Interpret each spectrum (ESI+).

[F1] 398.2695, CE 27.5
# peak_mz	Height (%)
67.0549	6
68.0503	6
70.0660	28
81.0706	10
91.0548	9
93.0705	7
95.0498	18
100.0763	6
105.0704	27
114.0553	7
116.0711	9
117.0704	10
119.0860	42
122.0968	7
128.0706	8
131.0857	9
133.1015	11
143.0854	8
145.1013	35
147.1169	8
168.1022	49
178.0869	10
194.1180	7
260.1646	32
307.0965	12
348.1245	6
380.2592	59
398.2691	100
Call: The ion is C25H36NO3+.
Peak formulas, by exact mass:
67.0549 C5H7+
68.0503 C4H6N+
70.0660 C4H8N+
81.0706 C6H9+
91.0548 C7H7+
93.0705 C7H9+
95.0498 C6H7O+
100.0763 C5H10NO+
105.0704 C8H9+
114.0553 C5H8NO2+
116.0711 C5H10NO2+
117.0704 C9H9+
119.0860 C9H11+
122.0968 C8H12N+
128.0706 C6H10NO2+
131.0857 C10H11+
133.1015 C10H13+
143.0854 C11H11+
145.1013 C11H13+
147.1169 C11H15+
168.1022 C9H14NO2+
178.0869 C10H12NO2+
194.1180 C11H16NO2+
260.1646 C16H22NO2+ loss of C9H14O
380.2592 C25H34NO2+ loss of H2O
398.2691 C25H36NO3+ (precursor)

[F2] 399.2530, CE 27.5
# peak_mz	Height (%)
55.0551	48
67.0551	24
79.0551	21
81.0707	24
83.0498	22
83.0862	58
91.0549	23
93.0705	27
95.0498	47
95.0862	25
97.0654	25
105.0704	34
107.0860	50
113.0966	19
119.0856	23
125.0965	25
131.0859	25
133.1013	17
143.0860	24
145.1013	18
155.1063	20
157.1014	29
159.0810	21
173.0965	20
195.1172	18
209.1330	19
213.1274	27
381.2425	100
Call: The ion is C25H35O4+.
Peak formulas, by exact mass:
55.0551 C4H7+
67.0551 C5H7+
79.0551 C6H7+
81.0707 C6H9+
83.0498 C5H7O+
83.0862 C6H11+
91.0549 C7H7+
93.0705 C7H9+
95.0498 C6H7O+
95.0862 C7H11+
97.0654 C6H9O+
105.0704 C8H9+
107.0860 C8H11+
113.0966 C7H13O+
119.0856 C9H11+
125.0965 C8H13O+
131.0859 C10H11+
133.1013 C10H13+
143.0860 C11H11+
145.1013 C11H13+
155.1063 C9H15O2+
157.1014 C12H13+
159.0810 C11H11O+
173.0965 C12H13O+
195.1172 C15H15+
209.1330 C16H17+ loss of C9H18O4
213.1274 C15H17O+ loss of C10H18O3
381.2425 C25H33O3+ loss of H2O

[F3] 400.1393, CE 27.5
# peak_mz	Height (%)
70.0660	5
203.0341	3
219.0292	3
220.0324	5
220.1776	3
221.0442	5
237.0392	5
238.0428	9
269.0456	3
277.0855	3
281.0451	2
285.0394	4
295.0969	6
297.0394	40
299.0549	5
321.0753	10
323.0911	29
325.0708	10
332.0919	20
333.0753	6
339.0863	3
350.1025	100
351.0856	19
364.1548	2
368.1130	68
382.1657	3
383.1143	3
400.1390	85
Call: The ion is C21H22NO7+.
Peak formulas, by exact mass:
70.0660 C4H8N+
221.0442 C11H9O5+ loss of C10H13NO2
237.0392 C11H9O6+ loss of C10H13NO
285.0394 C15H9O6+ loss of C6H13NO
295.0969 C18H15O4+ loss of C3H7NO3
297.0394 C16H9O6+ loss of C5H13NO
299.0549 C16H11O6+ loss of C5H11NO
321.0753 C19H13O5+ loss of C2H9NO2
323.0911 C19H15O5+ loss of C2H7NO2
325.0708 C18H13O6+ loss of C3H9NO
332.0919 C20H14NO4+ loss of CH8O3
333.0753 C20H13O5+ loss of CH9NO2
350.1025 C20H16NO5+ loss of CH6O2
351.0856 C20H15O6+ loss of CH7NO
368.1130 C20H18NO6+ loss of CH4O
400.1390 C21H22NO7+ (precursor)

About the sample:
Organism listed for the study: Pleuropterus multiflorus
Instrument: Q Exactive
Title: Reference metabolome of Pleuropterus multiflorus, several tissues, redundant spectra removed
